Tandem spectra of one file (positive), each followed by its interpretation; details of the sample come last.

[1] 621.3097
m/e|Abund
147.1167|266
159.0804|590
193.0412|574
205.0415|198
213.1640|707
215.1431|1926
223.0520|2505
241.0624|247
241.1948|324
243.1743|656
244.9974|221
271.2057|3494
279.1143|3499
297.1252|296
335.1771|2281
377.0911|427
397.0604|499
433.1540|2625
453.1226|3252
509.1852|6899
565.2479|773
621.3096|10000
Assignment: Likely formula C33H50O7P2 ([M+H]+, ion C33H51O7P2+). Likely class: Benzene and substituted derivatives. Estimated probability 0.96. Elutes at 36.5 min.
Fragment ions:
- 621.3096 = C33H51O7P2+ (precursor)
- 565.2479 = C29H43O7P2+
- 509.1852 = C25H35O7P2+
- 453.1226 = C21H27O7P2+
- 433.1540 = C19H31O7P2+
- 397.0604 = C17H19O7P2+
- 377.0911 = C15H23O7P2+
- 335.1771 = C19H28O3P+
- 297.1252 = C15H22O4P+
- 279.1143 = C15H20O3P+
- 271.2057 = C19H27O+
- 243.1743 = C17H23O+
- 241.1948 = C18H25+
- 223.0520 = C11H12O3P+
- 215.1431 = C15H19O+
- 213.1640 = C16H21+
- 159.0804 = C11H11O+
Candidates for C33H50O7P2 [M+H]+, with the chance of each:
- CC(C)(C)c1ccc(OP2OCC3(CO2)COP(=O)(Oc2ccc(C(C)(C)C)cc2C(C)(C)C)OC3)c(C(C)(C)C)c1 0.30
- CC(C)(C)c1ccc(OP2(=O)OCC3(CO2)COP(=O)(c2ccc(C(C)(C)C)cc2C(C)(C)C)OC3)c(C(C)(C)C)c1 (in silico) 0.04
- something else 0.66

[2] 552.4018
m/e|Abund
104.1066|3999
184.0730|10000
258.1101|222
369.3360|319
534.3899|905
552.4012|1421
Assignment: LPC 20:0, C28H58NO7P, [M+H]+; lysophosphatidylcholine by its class-specific fragments. Elutes at 29.0 min.
Fragment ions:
- 552.4012 = C28H59NO7P+ (precursor)
- 534.3899 = C28H57NO6P+
- 184.0730 = C5H15NO4P+
- 104.1066 = C5H14NO+

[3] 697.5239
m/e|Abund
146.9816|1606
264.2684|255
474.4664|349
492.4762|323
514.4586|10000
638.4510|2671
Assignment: Lipid SM 32:1;O2 (C37H75N2O6P, [M+Na]+); chains and positions are not fixed. Estimated probability 0.97. Elutes at 44.5 min.
Fragment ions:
- 638.4510 = C34H66NNaO6P+
- 514.4586 = C32H61NNaO2+
- 146.9816 = C2H5NaO4P+

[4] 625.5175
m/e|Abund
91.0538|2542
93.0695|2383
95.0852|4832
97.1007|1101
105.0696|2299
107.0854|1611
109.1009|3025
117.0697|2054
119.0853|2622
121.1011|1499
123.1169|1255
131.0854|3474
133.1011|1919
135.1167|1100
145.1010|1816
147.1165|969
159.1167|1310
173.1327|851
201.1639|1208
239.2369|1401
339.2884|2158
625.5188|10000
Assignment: Likely formula C41H70O5 ([M+H-H2O]+, ion C41H69O4+). Likely class: Glycerolipids. Estimated probability 0.98. Elutes at 44.5 min.
Fragment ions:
- 625.5188 = C41H69O4+ (precursor)
- 339.2884 = C21H39O3+
- 239.2369 = C16H31O+
- 201.1639 = C15H21+
- 173.1327 = C13H17+
- 159.1167 = C12H15+
- 147.1165 = C11H15+
- 145.1010 = C11H13+
- 135.1167 = C10H15+
- 133.1011 = C10H13+
- 131.0854 = C10H11+
- 123.1169 = C9H15+
- 121.1011 = C9H13+
- 119.0853 = C9H11+
- 117.0697 = C9H9+
- 109.1009 = C8H13+
- 107.0854 = C8H11+
- 105.0696 = C8H9+
- 97.1007 = C7H13+
- 95.0852 = C7H11+
- 93.0695 = C7H9+
- 91.0538 = C7H7+

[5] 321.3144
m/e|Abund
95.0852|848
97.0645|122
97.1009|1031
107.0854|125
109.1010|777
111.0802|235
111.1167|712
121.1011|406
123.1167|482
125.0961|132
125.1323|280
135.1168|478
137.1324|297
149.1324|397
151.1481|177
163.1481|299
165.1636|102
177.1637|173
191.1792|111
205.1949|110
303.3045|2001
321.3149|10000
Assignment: Level 3: related to the [M+H-H2O]+ ion of Lactobacillic acid, CCCCCCC1CC1CCCCCCCCCC(=O)O, with +C3H6 (+42.0470 Da). (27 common, 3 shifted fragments) That gives C22H41O+. Elutes at 37.4 min.
Fragment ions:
- 321.3149 = C22H41O+ (precursor)
- 303.3045 = C22H39+
- 205.1949 = C15H25+
- 191.1792 = C14H23+
- 177.1637 = C13H21+
- 165.1636 = C12H21+
- 163.1481 = C12H19+
- 151.1481 = C11H19+
- 149.1324 = C11H17+
- 137.1324 = C10H17+
- 135.1168 = C10H15+
- 125.1323 = C9H17+
- 125.0961 = C8H13O+
- 123.1167 = C9H15+
- 121.1011 = C9H13+
- 111.1167 = C8H15+
- 111.0802 = C7H11O+
- 109.1010 = C8H13+
- 107.0854 = C8H11+
- 97.1009 = C7H13+
- 97.0645 = C6H9O+
- 95.0852 = C7H11+

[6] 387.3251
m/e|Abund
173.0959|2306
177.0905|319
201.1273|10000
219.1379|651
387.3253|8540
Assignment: Ion formula probably C26H43O2+. Estimated probability 0.64. Elutes at 39.4 min.
Fragment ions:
- 387.3253 = C26H43O2+ (precursor)
- 219.1379 = C14H19O2+
- 201.1273 = C14H17O+
- 173.0959 = C12H13O+

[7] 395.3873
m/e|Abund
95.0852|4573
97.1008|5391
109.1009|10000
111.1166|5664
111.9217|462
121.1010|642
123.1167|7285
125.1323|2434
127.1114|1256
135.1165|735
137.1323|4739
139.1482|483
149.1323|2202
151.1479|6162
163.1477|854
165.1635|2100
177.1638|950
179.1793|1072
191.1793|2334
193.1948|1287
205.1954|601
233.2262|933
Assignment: Likely formula C26H50O2 ([M+H]+, ion C26H51O2+). Estimated probability 0.80. Elutes at 29.5 min.
Fragment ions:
- 205.1954 = C15H25+
- 193.1948 = C14H25+
- 191.1793 = C14H23+
- 179.1793 = C13H23+
- 177.1638 = C13H21+
- 165.1635 = C12H21+
- 163.1477 = C12H19+
- 151.1479 = C11H19+
- 149.1323 = C11H17+
- 139.1482 = C10H19+
- 137.1323 = C10H17+
- 135.1165 = C10H15+
- 127.1114 = C8H15O+
- 125.1323 = C9H17+
- 123.1167 = C9H15+
- 121.1010 = C9H13+
- 111.1166 = C8H15+
- 109.1009 = C8H13+
- 97.1008 = C7H13+
- 95.0852 = C7H11+

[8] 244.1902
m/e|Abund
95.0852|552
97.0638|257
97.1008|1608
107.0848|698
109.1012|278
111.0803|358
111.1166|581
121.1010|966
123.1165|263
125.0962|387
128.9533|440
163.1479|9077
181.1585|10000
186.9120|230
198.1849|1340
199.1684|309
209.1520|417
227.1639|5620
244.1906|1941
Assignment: Composition C13H26NO3+; not identified further. Estimated probability 1.00. Elutes at 27.9 min.
Fragment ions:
- 244.1906 = C13H26NO3+ (precursor)
- 227.1639 = C13H23O3+
- 198.1849 = C12H24NO+
- 181.1585 = C12H21O+
- 163.1479 = C12H19+
- 121.1010 = C9H13+
- 111.1166 = C8H15+
- 107.0848 = C8H11+
- 97.1008 = C7H13+
- 95.0852 = C7H11+

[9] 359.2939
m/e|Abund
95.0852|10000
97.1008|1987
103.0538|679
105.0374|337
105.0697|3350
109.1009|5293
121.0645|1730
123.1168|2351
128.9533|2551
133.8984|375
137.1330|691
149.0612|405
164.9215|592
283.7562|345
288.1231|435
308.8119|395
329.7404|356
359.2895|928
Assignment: Composition C24H39O2+; not identified further. Estimated probability 0.99. Elutes at 34.7 min.
Fragment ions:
- 137.1330 = C10H17+
- 123.1168 = C9H15+
- 121.0645 = C8H9O+
- 109.1009 = C8H13+
- 105.0697 = C8H9+
- 103.0538 = C8H7+
- 97.1008 = C7H13+
- 95.0852 = C7H11+
Candidates, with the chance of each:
- 1-Phenyloctadecane-1,3-dione, CCCCCCCCCCCCCCCC(=O)CC(=O)c1ccccc1 as [M+H]+ 0.13
- [(2R)-2-hydroxy-2-phenylethyl] hexadecanoate, CCCCCCCCCCCCCCCC(=O)OCC(O)c1ccccc1 as [M+H-H2O]+ 0.04
- (4-ethenylphenyl) hexadecanoate, C=Cc1ccc(OC(=O)CCCCCCCCCCCCCCC)cc1 as [M+H]+ 0.03
- [(Z)-2-phenylethenyl] hexadecanoate, CCCCCCCCCCCCCCCC(=O)OC=Cc1ccccc1 as [M+H]+ (in silico) 0.03
- something else 0.77

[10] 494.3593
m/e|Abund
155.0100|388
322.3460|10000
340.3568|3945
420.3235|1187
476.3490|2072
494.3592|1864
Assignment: Lipid LPE O-20:1 (C25H52NO6P, [M+H]+); chains and positions are not fixed. Estimated probability 0.91. Elutes at 33.5 min.
Fragment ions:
- 494.3592 = C25H53NO6P+ (precursor)
- 476.3490 = C25H51NO5P+
- 420.3235 = C22H47NO4P+
- 340.3568 = C22H46NO+
- 322.3460 = C22H44N+

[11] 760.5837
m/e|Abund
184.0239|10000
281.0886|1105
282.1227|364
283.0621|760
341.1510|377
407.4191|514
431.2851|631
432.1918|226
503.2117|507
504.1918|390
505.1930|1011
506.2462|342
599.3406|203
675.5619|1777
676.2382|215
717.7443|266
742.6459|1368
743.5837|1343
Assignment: Composition C42H83NO8P+; not identified further. Likely class: Glycerophospholipids. Estimated probability 0.95. Elutes at 31.1 min.
Fragment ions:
- 184.0239 = C7H6NO5+

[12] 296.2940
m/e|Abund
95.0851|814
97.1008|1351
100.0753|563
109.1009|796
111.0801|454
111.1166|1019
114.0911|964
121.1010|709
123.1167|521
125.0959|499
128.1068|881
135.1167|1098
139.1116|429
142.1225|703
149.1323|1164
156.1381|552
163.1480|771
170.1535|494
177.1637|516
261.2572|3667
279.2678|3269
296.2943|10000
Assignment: Composition C19H38NO+; not identified further. Estimated probability 0.99. Elutes at 27.1 min.
Fragment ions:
- 296.2943 = C19H38NO+ (precursor)
- 279.2678 = C19H35O+
- 261.2572 = C19H33+
- 170.1535 = C10H20NO+
- 156.1381 = C9H18NO+
- 149.1323 = C11H17+
- 142.1225 = C8H16NO+
- 139.1116 = C9H15O+
- 135.1167 = C10H15+
- 128.1068 = C7H14NO+
- 125.0959 = C8H13O+
- 123.1167 = C9H15+
- 121.1010 = C9H13+
- 114.0911 = C6H12NO+
- 111.1166 = C8H15+
- 111.0801 = C7H11O+
- 109.1009 = C8H13+
- 100.0753 = C5H10NO+
- 97.1008 = C7H13+
- 95.0851 = C7H11+

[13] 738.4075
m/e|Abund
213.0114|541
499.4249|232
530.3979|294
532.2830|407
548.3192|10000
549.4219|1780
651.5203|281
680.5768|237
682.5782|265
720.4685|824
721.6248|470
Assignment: Not annotated. Elutes at 28.6 min.

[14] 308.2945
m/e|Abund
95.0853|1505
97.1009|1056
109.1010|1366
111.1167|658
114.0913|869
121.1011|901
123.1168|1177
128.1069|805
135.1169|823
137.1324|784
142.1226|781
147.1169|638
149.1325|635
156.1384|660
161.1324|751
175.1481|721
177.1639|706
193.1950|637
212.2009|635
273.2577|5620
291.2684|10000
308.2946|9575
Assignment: Composition C20H38NO+; not identified further. Estimated probability 0.99. Elutes at 26.7 min.
Fragment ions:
- 308.2946 = C20H38NO+ (precursor)
- 291.2684 = C20H35O+
- 273.2577 = C20H33+
- 212.2009 = C13H26NO+
- 193.1950 = C14H25+
- 177.1639 = C13H21+
- 161.1324 = C12H17+
- 156.1384 = C9H18NO+
- 149.1325 = C11H17+
- 147.1169 = C11H15+
- 142.1226 = C8H16NO+
- 137.1324 = C10H17+
- 135.1169 = C10H15+
- 128.1069 = C7H14NO+
- 123.1168 = C9H15+
- 121.1011 = C9H13+
- 114.0913 = C6H12NO+
- 111.1167 = C8H15+
- 109.1010 = C8H13+
- 97.1009 = C7H13+
- 95.0853 = C7H11+

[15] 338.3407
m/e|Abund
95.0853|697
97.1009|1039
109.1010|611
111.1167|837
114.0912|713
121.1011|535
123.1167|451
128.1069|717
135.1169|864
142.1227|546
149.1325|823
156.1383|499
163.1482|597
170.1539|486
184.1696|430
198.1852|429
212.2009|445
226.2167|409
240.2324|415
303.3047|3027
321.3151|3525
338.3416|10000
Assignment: FA 22:1 amide, C22H43NO, [M+H]+ (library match). Class: fatty acid amide. Elutes at 37.2 min.
Fragment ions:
- 338.3416 = C22H44NO+ (precursor)
- 321.3151 = C22H41O+
- 303.3047 = C22H39+
- 240.2324 = C15H30NO+
- 226.2167 = C14H28NO+
- 212.2009 = C13H26NO+
- 198.1852 = C12H24NO+
- 184.1696 = C11H22NO+
- 170.1539 = C10H20NO+
- 163.1482 = C12H19+
- 156.1383 = C9H18NO+
- 149.1325 = C11H17+
- 142.1227 = C8H16NO+
- 135.1169 = C10H15+
- 128.1069 = C7H14NO+
- 123.1167 = C9H15+
- 121.1011 = C9H13+
- 114.0912 = C6H12NO+
- 111.1167 = C8H15+
- 109.1010 = C8H13+
- 97.1009 = C7H13+

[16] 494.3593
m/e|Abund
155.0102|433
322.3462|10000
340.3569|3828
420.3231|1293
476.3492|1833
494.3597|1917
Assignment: Lipid LPE O-20:1 (C25H52NO6P, [M+H]+); chains and positions are not fixed. Estimated probability 0.91. Elutes at 32.4 min.
Fragment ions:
- 494.3597 = C25H53NO6P+ (precursor)
- 476.3492 = C25H51NO5P+
- 420.3231 = C22H47NO4P+
- 340.3569 = C22H46NO+
- 322.3462 = C22H44N+
- 155.0102 = C3H8O5P+

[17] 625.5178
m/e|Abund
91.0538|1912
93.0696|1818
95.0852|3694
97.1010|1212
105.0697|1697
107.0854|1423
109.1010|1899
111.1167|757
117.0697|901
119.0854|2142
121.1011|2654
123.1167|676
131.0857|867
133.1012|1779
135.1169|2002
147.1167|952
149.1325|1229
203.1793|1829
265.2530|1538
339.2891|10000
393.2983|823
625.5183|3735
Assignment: Likely formula C41H70O5 ([M+H-H2O]+, ion C41H69O4+). Estimated probability 0.98. Elutes at 45.6 min.
Fragment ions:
- 625.5183 = C41H69O4+ (precursor)
- 393.2983 = C24H41O4+
- 339.2891 = C21H39O3+
- 265.2530 = C18H33O+
- 203.1793 = C15H23+
- 149.1325 = C11H17+
- 147.1167 = C11H15+
- 135.1169 = C10H15+
- 133.1012 = C10H13+
- 131.0857 = C10H11+
- 123.1167 = C9H15+
- 121.1011 = C9H13+
- 119.0854 = C9H11+
- 117.0697 = C9H9+
- 111.1167 = C8H15+
- 109.1010 = C8H13+
- 107.0854 = C8H11+
- 105.0697 = C8H9+
- 97.1010 = C7H13+
- 95.0852 = C7H11+
- 93.0696 = C7H9+
- 91.0538 = C7H7+

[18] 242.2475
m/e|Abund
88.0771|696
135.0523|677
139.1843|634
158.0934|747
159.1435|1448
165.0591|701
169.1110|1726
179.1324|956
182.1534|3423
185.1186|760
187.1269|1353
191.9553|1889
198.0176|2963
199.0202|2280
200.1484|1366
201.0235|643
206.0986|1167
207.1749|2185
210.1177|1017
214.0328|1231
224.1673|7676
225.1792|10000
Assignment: Unassigned. Elutes at 30.7 min.

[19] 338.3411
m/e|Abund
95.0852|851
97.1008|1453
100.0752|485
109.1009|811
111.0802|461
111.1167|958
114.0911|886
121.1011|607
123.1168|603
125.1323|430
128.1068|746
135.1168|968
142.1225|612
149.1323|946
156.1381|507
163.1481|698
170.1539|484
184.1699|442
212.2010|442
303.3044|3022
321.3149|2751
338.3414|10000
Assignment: [M+H]+ of FA 22:1 amide, C22H43NO; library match, given at the level the spectrum supports. Elutes at 38.2 min.
Fragment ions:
- 338.3414 = C22H44NO+ (precursor)
- 321.3149 = C22H41O+
- 303.3044 = C22H39+
- 212.2010 = C13H26NO+
- 184.1699 = C11H22NO+
- 170.1539 = C10H20NO+
- 163.1481 = C12H19+
- 156.1381 = C9H18NO+
- 149.1323 = C11H17+
- 142.1225 = C8H16NO+
- 135.1168 = C10H15+
- 128.1068 = C7H14NO+
- 125.1323 = C9H17+
- 123.1168 = C9H15+
- 121.1011 = C9H13+
- 114.0911 = C6H12NO+
- 111.1167 = C8H15+
- 109.1009 = C8H13+
- 97.1008 = C7H13+

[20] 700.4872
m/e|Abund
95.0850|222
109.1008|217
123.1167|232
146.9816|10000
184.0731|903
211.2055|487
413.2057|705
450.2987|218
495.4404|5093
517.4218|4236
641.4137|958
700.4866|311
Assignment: PC 28:0, C36H72NO8P, [M+Na]+ (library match). Elutes at 45.9 min.
Fragment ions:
- 700.4866 = C36H72NNaO8P+ (precursor)
- 517.4218 = C31H58NaO4+
- 495.4404 = C31H59O4+
- 450.2987 = C22H45NO6P+
- 413.2057 = C19H35NaO6P+
- 211.2055 = C14H27O+
- 146.9816 = C2H5NaO4P+
- 123.1167 = C9H15+
- 109.1008 = C8H13+
- 95.0850 = C7H11+

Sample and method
Species: Homo sapiens
Acquired on: LTQ Orbitrap Velos
Material: Calu-3 2B4 cells
Method: lipidomics, positive mode
Treatment: MERS-CoV delta35 mutant infection
Time: 3 hours
Project: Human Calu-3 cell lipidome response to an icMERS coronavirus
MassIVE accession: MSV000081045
